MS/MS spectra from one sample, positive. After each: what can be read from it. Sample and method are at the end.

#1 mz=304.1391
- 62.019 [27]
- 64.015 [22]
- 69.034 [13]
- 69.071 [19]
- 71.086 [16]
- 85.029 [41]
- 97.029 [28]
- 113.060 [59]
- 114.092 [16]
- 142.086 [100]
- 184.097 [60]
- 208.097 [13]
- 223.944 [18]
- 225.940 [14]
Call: Ion formula C13H22NO7+; adduct and structure open. Estimated probability 0.98. It comes off at 1.0 min.
Annotated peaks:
  208.097 = C11H14NO3+
  184.097 = C9H14NO3+
  142.086 = C7H12NO2+
  114.092 = C6H12NO+
  113.060 = C6H9O2+
  97.029 = C5H5O2+
  85.029 = C4H5O2+
  71.086 = C5H11+
  69.071 = C5H9+
  69.034 = C4H5O+

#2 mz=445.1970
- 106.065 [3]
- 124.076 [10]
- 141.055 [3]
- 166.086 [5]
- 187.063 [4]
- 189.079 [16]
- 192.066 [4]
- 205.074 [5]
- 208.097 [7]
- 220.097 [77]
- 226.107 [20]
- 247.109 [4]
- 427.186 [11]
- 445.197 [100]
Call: C23H29N2O7+; most likely C23H28N2O7 as [M+H]+. No structure assigned. Likely class: Indoles and derivatives. Estimated probability 0.97. It comes off at 1.2 min.
Annotated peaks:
  445.197 = precursor
  427.186 = C23H27N2O6+
  247.109 = C13H15N2O3+
  226.107 = C11H16NO4+
  220.097 = C12H14NO3+
  208.097 = C11H14NO3+
  192.066 = C10H10NO3+
  189.079 = C11H11NO2+•
  166.086 = C9H12NO2+
  124.076 = C7H10NO+

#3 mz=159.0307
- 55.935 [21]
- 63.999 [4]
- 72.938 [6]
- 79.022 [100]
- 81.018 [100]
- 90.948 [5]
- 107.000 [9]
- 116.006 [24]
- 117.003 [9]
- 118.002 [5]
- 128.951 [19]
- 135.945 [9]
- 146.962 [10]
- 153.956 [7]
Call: Unassigned. It comes off at 1.2 min.

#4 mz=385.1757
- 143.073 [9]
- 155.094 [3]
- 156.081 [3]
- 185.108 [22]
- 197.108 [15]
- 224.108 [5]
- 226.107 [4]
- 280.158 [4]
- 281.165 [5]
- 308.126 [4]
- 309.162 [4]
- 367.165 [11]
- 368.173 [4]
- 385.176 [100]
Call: Ion formula C21H25N2O5+; adduct and structure open. Estimated probability 0.99. It comes off at 1.4 min.
Annotated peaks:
  385.176 = precursor
  368.173 = C21H24N2O4+•
  367.165 = C21H23N2O4+
  309.162 = C19H21N2O2+
  281.165 = C18H21N2O+
  280.158 = C18H20N2O+•
  226.107 = C11H16NO4+
  224.108 = C15H14NO+
  197.108 = C13H13N2+
  185.108 = C12H13N2+
  156.081 = C11H10N+
  143.073 = C10H9N+•

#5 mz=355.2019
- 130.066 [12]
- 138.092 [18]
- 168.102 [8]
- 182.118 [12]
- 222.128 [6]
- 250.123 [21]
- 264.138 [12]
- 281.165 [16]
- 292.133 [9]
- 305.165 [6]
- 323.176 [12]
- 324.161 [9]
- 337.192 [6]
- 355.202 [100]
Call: [M+H]+ of Tabernaemontanine (C21H26N2O3); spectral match. c12ccccc1[nH]c1c2CC2C(C(=O)OC)C(CC1=O)C(CC)CN2C. Belongs to Alkaloids and derivatives > Vobasan alkaloids. It comes off at 1.4 min.
Annotated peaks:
  355.202 = precursor
  337.192 = C21H25N2O2+
  324.161 = C20H22NO3+
  323.176 = C20H23N2O2+
  305.165 = C20H21N2O+
  281.165 = C18H21N2O+
  264.138 = C18H18NO+
  250.123 = C17H16NO+
  222.128 = C16H16N+
  182.118 = C10H16NO2+
  168.102 = C9H14NO2+
  138.092 = C8H12NO+
  130.066 = C9H8N+ indolylmethyl (quinolinium)

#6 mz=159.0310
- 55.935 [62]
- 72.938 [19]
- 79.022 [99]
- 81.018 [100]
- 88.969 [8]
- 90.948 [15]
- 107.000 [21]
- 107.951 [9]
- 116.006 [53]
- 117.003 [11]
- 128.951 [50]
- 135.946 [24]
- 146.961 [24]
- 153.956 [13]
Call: Not annotated. It comes off at 1.5 min.

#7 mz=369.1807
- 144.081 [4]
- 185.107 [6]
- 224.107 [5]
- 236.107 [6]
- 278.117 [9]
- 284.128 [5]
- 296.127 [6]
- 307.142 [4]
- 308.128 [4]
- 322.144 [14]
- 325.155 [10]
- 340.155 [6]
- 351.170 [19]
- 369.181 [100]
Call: Ion formula C21H25N2O4+; adduct and structure open. Estimated probability 0.99. It comes off at 1.5 min.
Annotated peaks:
  369.181 = precursor
  351.170 = C21H23N2O3+
  340.155 = C20H22NO4+
  325.155 = C19H21N2O3+
  322.144 = C20H20NO3+
  308.128 = C19H18NO3+
  284.128 = C17H18NO3+
  278.117 = C18H16NO2+
  236.107 = C16H14NO+
  224.107 = C15H14NO+
  185.107 = C12H13N2+
  144.081 = C10H10N+

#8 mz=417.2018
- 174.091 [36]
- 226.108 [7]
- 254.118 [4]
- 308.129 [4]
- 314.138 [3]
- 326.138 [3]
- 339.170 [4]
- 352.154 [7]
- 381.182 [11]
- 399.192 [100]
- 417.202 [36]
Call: C22H29N2O6+; most likely C22H28N2O6 as [M+H]+. No structure assigned. Estimated probability 0.98. It comes off at 1.5 min.
Annotated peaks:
  417.202 = precursor
  399.192 = C22H27N2O5+
  381.182 = C22H25N2O4+
  352.154 = C21H22NO4+
  254.118 = C16H16NO2+
  226.108 = C11H16NO4+
  174.091 = C11H12NO+

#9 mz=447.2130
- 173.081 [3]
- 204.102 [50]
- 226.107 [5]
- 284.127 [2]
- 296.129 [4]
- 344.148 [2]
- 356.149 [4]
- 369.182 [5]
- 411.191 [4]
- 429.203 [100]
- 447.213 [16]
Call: C23H31N2O7+; most likely C23H30N2O7 as [M+H]+. No structure assigned. Estimated probability 0.98. It comes off at 1.5 min.
Annotated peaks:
  447.213 = precursor
  429.203 = C23H29N2O6+
  369.182 = C21H25N2O4+
  226.107 = C11H16NO4+
  204.102 = C12H14NO2+

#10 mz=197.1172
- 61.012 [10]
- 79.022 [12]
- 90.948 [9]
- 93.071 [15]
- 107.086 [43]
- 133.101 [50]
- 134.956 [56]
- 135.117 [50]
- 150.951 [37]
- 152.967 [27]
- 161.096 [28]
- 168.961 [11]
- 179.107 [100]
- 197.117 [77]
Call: C11H17O3+; most likely C11H16O3 as [M+H]+. No structure assigned. Estimated probability 0.94. It comes off at 1.6 min.
Annotated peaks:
  197.117 = precursor
  179.107 = C11H15O2+
  161.096 = C11H13O+
  135.117 = C10H15+
  133.101 = C10H13+
  107.086 = C8H11+
  93.071 = C7H9+
Ranked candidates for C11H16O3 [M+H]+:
  Loliolide, CC1(C)CC(O)CC2(C)OC(=O)C=C12: 47%
  Pestalafuranone G, CC=CC1=C(CCC(C)O)COC1=O: 5%
  CC1C=C(CO)C2(C)COC(=O)C12C: 3%
  other: 45%

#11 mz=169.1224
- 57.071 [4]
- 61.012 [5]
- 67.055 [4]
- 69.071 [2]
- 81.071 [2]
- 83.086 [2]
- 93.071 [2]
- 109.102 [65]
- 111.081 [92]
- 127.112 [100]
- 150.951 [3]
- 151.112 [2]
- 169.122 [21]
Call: Ion formula C10H17O2+; adduct and structure open. Estimated probability 1.00. It comes off at 1.6 min.
Annotated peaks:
  169.122 = precursor
  127.112 = C8H15O+
  111.081 = C7H11O+
  109.102 = C8H13+
  67.055 = C5H7+
  57.071 = C4H9+

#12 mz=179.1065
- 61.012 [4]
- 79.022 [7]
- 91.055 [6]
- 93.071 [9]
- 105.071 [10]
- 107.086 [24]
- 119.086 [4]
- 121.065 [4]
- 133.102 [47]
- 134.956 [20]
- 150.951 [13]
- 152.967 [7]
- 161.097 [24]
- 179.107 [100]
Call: Ion formula C11H15O2+; adduct and structure open. Estimated probability 1.00. It comes off at 1.7 min.
Annotated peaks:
  179.107 = precursor
  161.097 = C11H13O+
  133.102 = C10H13+
  121.065 = C8H9O+
  119.086 = C9H11+
  107.086 = C8H11+
  105.071 = C8H9+
  93.071 = C7H9+
  91.055 = C7H7+

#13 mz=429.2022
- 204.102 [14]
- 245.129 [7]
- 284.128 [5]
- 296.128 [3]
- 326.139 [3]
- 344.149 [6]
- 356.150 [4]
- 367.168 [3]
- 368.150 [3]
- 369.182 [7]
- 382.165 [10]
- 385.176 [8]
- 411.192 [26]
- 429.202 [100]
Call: C23H29N2O6+; most likely C23H28N2O6 as [M+H]+. No structure assigned. Estimated probability 0.93. It comes off at 1.8 min.
Annotated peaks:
  429.202 = precursor
  411.192 = C23H27N2O5+
  385.176 = C21H25N2O5+
  382.165 = C22H24NO5+
  369.182 = C21H25N2O4+
  368.150 = C21H22NO5+
  367.168 = C21H23N2O4+
  356.150 = C20H22NO5+
  344.149 = C19H22NO5+
  326.139 = C19H20NO4+
  296.128 = C15H20O6+•
  284.128 = C17H18NO3+
  245.129 = C14H17N2O2+
  204.102 = C12H14NO2+

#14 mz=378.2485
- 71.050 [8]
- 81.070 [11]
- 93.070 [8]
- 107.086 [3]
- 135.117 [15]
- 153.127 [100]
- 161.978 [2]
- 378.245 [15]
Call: C18H36NO7+; most likely C18H32O7 as [M+NH4]+. No structure assigned. Estimated probability 0.92. It comes off at 1.8 min.
Annotated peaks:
  153.127 = C10H17O+
  135.117 = C10H15+
  93.070 = C7H9+
  81.070 = C6H9+
  71.050 = C4H7O+

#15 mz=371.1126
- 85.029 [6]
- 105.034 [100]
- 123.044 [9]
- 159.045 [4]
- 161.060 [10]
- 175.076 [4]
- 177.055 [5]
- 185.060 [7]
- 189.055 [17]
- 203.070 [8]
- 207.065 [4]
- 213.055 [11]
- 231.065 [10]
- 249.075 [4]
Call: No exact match. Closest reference: Poliothrysoside, O=C(OCC1OC(Oc2ccc(O)cc2CO)C(O)C(O)C1O)c1ccccc1 ([M+H-H2O]+ 389.1231), shifted by -18.0106 (-H2O). That gives C20H19O7+. The link is tentative. It comes off at 1.9 min.
Annotated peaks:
  249.075 = C13H13O5+
  231.065 = C13H11O4+
  213.055 = C13H9O3+
  207.065 = C11H11O4+
  203.070 = C12H11O3+
  189.055 = C11H9O3+
  185.060 = C12H9O2+
  177.055 = C10H9O3+
  175.076 = C11H11O2+
  161.060 = C10H9O2+
  159.045 = C10H7O2+
  123.044 = C7H7O2+
  105.034 = C7H5O+
  85.029 = C4H5O2+

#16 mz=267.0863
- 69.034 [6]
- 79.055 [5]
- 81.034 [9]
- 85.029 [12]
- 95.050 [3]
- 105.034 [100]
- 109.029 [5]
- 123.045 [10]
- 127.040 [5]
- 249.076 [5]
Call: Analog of 4,6-O-Benzylidene-D-glucopyranose (OC1OC2COC(c3ccccc3)OC2C(O)C1O); mass difference -2.0157, -H2. That gives C13H14O6 ([M+H]+). The scaffold is a hypothesis. It comes off at 1.9 min.
Annotated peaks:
  249.076 = C13H13O5+
  127.040 = C6H7O3+
  105.034 = C7H5O+
  85.029 = C4H5O2+
  81.034 = C5H5O+
  79.055 = C6H7+
  69.034 = C4H5O+

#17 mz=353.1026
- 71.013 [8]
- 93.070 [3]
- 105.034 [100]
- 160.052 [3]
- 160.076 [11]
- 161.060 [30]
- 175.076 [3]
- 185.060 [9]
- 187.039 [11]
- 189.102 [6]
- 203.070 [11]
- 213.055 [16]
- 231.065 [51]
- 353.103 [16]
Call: Ion formula C20H17O6+; adduct and structure open. Estimated probability 0.99. It comes off at 1.9 min.
Annotated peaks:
  353.103 = precursor
  231.065 = C13H11O4+
  213.055 = C13H9O3+
  203.070 = C12H11O3+
  187.039 = C11H7O3+
  185.060 = C12H9O2+
  161.060 = C10H9O2+
  105.034 = C7H5O+
  71.013 = C3H3O2+

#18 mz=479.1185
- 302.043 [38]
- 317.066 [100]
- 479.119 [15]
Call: Ion formula C22H23O12+; adduct and structure open. Likely class: Flavonoids. Estimated probability 0.94. It comes off at 1.9 min.
Annotated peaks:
  479.119 = precursor
  317.066 = C16H13O7+
  302.043 = C15H10O7+•

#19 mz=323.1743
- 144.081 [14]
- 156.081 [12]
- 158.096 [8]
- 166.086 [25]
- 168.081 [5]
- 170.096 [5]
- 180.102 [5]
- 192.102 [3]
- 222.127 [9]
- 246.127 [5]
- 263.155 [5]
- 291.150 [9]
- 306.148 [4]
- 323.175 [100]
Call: Ion formula C20H23N2O2+; adduct and structure open. Estimated probability 0.99. It comes off at 2.0 min.
Annotated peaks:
  323.175 = precursor
  291.150 = C19H19N2O+
  263.155 = C18H19N2+
  192.102 = C11H14NO2+
  180.102 = C10H14NO2+
  168.081 = C12H10N+
  166.086 = C9H12NO2+
  158.096 = C11H12N+
  156.081 = C11H10N+
  144.081 = C10H10N+

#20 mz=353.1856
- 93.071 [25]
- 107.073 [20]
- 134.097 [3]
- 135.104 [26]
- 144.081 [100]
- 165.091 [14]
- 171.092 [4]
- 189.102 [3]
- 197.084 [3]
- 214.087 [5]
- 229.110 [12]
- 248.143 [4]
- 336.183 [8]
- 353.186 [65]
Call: C21H25N2O3+; most likely C21H24N2O3 as [M+H]+. No structure assigned. Estimated probability 0.97. It comes off at 2.2 min.
Annotated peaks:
  353.186 = precursor
  229.110 = C14H15NO2+•
  214.087 = C13H12NO2+
  165.091 = C10H13O2+
  144.081 = C10H10N+
  135.104 = C9H13N+•
  107.073 = C7H9N+•
  93.071 = C7H9+

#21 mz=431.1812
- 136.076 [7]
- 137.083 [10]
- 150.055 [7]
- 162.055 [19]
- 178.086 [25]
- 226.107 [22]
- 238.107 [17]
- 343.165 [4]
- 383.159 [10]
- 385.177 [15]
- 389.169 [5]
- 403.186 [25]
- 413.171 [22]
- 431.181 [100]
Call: C22H27N2O7+; most likely C22H26N2O7 as [M+H]+. No structure assigned. Estimated probability 0.94. It comes off at 2.2 min.
Annotated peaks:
  431.181 = precursor
  413.171 = C22H25N2O6+
  403.186 = C21H27N2O6+
  385.177 = C21H25N2O5+
  343.165 = C19H23N2O4+
  238.107 = C12H16NO4+
  226.107 = C11H16NO4+
  178.086 = C10H12NO2+
  162.055 = C9H8NO2+
  150.055 = C8H8NO2+
  137.083 = C8H11NO+•
  136.076 = C8H10NO+

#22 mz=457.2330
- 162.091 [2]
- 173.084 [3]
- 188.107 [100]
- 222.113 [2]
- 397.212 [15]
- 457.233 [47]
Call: [M+H]+ of Vindoline (C25H32N2O6); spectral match. CN1c2cc(OC)ccc2C23CCN4CC=CC(CC)(C(OC(C)=O)C(O)(C(=O)OC)C12)C43. Compound class: Alkaloids and derivatives / Plumeran-type alkaloids. It comes off at 2.4 min.
Annotated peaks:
  457.233 = precursor
  397.212 = C23H29N2O4+
  222.113 = C12H16NO3+
  188.107 = C12H14NO+
  162.091 = C10H12NO+

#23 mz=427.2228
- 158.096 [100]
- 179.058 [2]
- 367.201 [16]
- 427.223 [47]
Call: Level 3: related to the [M+H]+ ion of Vindoline, CCC12C=CCN3CCC4(c5ccc(OC)cc5N(C)C4C(O)(C(=O)OC)C1OC(C)=O)C32, with -CH2O (-30.0106 Da). Ion C24H31N2O5+, neutral C24H30N2O5. The formula is firmer than the structure. It comes off at 2.4 min.
Annotated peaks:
  427.223 = precursor
  367.201 = C22H27N2O3+
  158.096 = C11H12N+

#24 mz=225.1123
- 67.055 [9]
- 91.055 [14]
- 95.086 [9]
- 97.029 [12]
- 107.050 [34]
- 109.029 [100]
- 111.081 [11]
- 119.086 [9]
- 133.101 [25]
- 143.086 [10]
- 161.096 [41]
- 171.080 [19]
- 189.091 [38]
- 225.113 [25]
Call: C12H17O4+; most likely C12H16O4 as [M+H]+. No structure assigned. Estimated probability 0.88. It comes off at 2.6 min.
Annotated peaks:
  225.113 = precursor
  189.091 = C12H13O2+
  171.080 = C12H11O+
  161.096 = C11H13O+
  143.086 = C11H11+
  133.101 = C10H13+
  119.086 = C9H11+
  111.081 = C7H11O+
  109.029 = C6H5O2+
  107.050 = C7H7O+
  97.029 = C5H5O2+
  95.086 = C7H11+
  91.055 = C7H7+
  67.055 = C5H7+
Ranked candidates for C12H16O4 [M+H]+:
  7-(2,5-dioxocyclopent-3-en-1-yl)heptanoic acid, O=C(O)CCCCCCC1C(=O)C=CC1=O: 20%
  other: 80%

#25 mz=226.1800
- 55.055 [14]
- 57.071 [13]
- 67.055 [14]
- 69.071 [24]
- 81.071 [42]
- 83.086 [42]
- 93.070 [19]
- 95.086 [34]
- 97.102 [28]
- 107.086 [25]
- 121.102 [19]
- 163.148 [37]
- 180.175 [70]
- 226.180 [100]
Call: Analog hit: FA 13:1;O2 | [M+H-H2O]+ | delta -0.9840 | +HN -O. That gives C13H24NO2+. Reads as O replaced by NH (such as acid to amide). The formula is firmer than the structure. It comes off at 2.7 min.
Annotated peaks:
  226.180 = precursor
  180.175 = C12H22N+
  163.148 = C12H19+
  121.102 = C9H13+
  107.086 = C8H11+
  97.102 = C7H13+
  95.086 = C7H11+
  93.070 = C7H9+
  83.086 = C6H11+
  81.071 = C6H9+
  69.071 = C5H9+
  67.055 = C5H7+
  57.071 = C4H9+
  55.055 = C4H7+

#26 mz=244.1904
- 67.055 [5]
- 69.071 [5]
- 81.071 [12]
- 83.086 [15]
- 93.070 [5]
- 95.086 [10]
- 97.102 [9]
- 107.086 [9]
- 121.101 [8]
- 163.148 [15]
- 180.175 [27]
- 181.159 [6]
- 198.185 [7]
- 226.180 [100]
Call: C13H26NO3+; most likely C13H25NO3 as [M+H]+. No structure assigned. Likely class: Fatty Acyls. Estimated probability 0.99. It comes off at 2.8 min.
Annotated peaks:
  226.180 = C13H24NO2+
  198.185 = C12H24NO+
  181.159 = C12H21O+
  180.175 = C12H22N+
  163.148 = C12H19+
  121.101 = C9H13+
  107.086 = C8H11+
  97.102 = C7H13+
  95.086 = C7H11+
  93.070 = C7H9+
  83.086 = C6H11+
  81.071 = C6H9+
  69.071 = C5H9+
  67.055 = C5H7+
Ranked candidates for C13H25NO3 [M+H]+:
  13-amino-13-oxotridecanoic acid, NC(=O)CCCCCCCCCCCC(=O)O (in silico): 21%
  other: 79%

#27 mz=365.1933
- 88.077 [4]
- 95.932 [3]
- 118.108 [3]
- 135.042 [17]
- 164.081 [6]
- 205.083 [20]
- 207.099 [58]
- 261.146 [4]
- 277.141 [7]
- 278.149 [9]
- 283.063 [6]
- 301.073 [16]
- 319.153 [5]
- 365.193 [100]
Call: C18H30NaO6+; most likely C18H30O6 as [M+Na]+. No structure assigned. Estimated probability 0.92. It comes off at 2.8 min.
Annotated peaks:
  365.193 = precursor
  319.153 = C16H24NaO5+
  277.141 = C14H22NaO4+
  261.146 = C14H22NaO3+
  207.099 = C10H16NaO3+
  135.042 = C6H8NaO2+

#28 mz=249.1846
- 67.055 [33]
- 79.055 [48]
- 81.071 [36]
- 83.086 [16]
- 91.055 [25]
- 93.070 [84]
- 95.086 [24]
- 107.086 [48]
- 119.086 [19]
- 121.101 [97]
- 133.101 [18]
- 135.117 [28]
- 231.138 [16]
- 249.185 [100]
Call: Ion formula C16H25O2+; adduct and structure open. Estimated probability 1.00. It comes off at 2.9 min.
Annotated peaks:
  249.185 = precursor
  135.117 = C10H15+
  133.101 = C10H13+
  121.101 = C9H13+
  119.086 = C9H11+
  107.086 = C8H11+
  95.086 = C7H11+
  93.070 = C7H9+
  91.055 = C7H7+
  83.086 = C6H11+
  81.071 = C6H9+
  79.055 = C6H7+
  67.055 = C5H7+

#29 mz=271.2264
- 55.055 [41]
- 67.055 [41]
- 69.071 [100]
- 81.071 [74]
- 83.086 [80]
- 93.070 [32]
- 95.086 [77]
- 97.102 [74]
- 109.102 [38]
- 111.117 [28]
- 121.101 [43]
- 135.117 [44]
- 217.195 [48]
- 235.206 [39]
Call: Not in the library, but it fragments like FA 16:1 offset by +15.9949 = +O. Formula C16H30O3, [M+H]+. Reads as an extra oxygen (hydroxylated or oxidized form). The link is tentative. It comes off at 2.9 min.
Annotated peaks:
  235.206 = C16H27O+
  135.117 = C10H15+
  121.101 = C9H13+
  111.117 = C8H15+
  109.102 = C8H13+
  97.102 = C7H13+
  95.086 = C7H11+
  93.070 = C7H9+
  83.086 = C6H11+
  81.071 = C6H9+
  69.071 = C5H9+
  67.055 = C5H7+
  55.055 = C4H7+

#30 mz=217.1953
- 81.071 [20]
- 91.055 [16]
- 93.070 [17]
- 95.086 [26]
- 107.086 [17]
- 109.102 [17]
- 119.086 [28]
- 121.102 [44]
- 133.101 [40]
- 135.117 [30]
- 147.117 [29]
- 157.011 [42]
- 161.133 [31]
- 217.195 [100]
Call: Ion formula C16H25+; adduct and structure open. Estimated probability 1.00. It comes off at 3.0 min.
Annotated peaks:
  217.195 = precursor
  161.133 = C12H17+
  147.117 = C11H15+
  135.117 = C10H15+
  133.101 = C10H13+
  121.102 = C9H13+
  119.086 = C9H11+
  109.102 = C8H13+
  107.086 = C8H11+
  95.086 = C7H11+
  93.070 = C7H9+
  91.055 = C7H7+
  81.071 = C6H9+

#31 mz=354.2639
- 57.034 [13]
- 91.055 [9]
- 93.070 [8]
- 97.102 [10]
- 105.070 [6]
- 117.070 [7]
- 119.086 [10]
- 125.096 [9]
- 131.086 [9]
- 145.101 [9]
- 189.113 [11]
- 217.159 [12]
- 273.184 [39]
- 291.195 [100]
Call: Ion formula C20H36NO4+; adduct and structure open. Estimated probability 0.92. It comes off at 3.3 min.
Annotated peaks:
  291.195 = C18H27O3+
  273.184 = C18H25O2+
  189.113 = C9H17O4+
  145.101 = C11H13+
  131.086 = C10H11+
  125.096 = C8H13O+
  119.086 = C9H11+
  117.070 = C9H9+
  105.070 = C8H9+
  97.102 = C7H13+
  93.070 = C7H9+
  91.055 = C7H7+
  57.034 = C3H5O+

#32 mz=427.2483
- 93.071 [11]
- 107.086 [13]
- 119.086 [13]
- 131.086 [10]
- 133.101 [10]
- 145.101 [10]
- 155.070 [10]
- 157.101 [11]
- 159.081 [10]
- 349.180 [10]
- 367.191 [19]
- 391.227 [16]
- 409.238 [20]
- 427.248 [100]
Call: Ion formula C26H35O5+; adduct and structure open. Estimated probability 0.95. It comes off at 3.3 min.
Annotated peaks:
  427.248 = precursor
  409.238 = C26H33O4+
  391.227 = C26H31O3+
  367.191 = C23H27O4+
  349.180 = C23H25O3+
  159.081 = C11H11O+
  157.101 = C12H13+
  155.070 = C8H11O3+
  145.101 = C11H13+
  133.101 = C10H13+
  131.086 = C10H11+
  119.086 = C9H11+
  107.086 = C8H11+
  93.071 = C7H9+

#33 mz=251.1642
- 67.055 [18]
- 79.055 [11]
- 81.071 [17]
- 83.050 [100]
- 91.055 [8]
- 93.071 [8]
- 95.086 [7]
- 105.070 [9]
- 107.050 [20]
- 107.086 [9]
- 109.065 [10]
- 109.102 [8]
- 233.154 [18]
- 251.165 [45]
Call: Level 3: related to FA 18:4;O, with -C3H6 (-42.0470 Da). So [M+H]+ of C15H22O3. Treat the relationship as a lead only. It comes off at 3.4 min.
Annotated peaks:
  251.165 = precursor
  233.154 = C15H21O2+
  109.102 = C8H13+
  109.065 = C7H9O+
  107.086 = C8H11+
  107.050 = C7H7O+
  105.070 = C8H9+
  95.086 = C7H11+
  93.071 = C7H9+
  91.055 = C7H7+
  83.050 = C5H7O+
  81.071 = C6H9+
  79.055 = C6H7+
  67.055 = C5H7+

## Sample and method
Sample origin: Nuxia coriacea
MS platform: Q Exactive
Extract: ethyl acetate (100%)
Method: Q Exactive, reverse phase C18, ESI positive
Material: leaves
Data set: sdiv ecometabolomics toydataset
Accession: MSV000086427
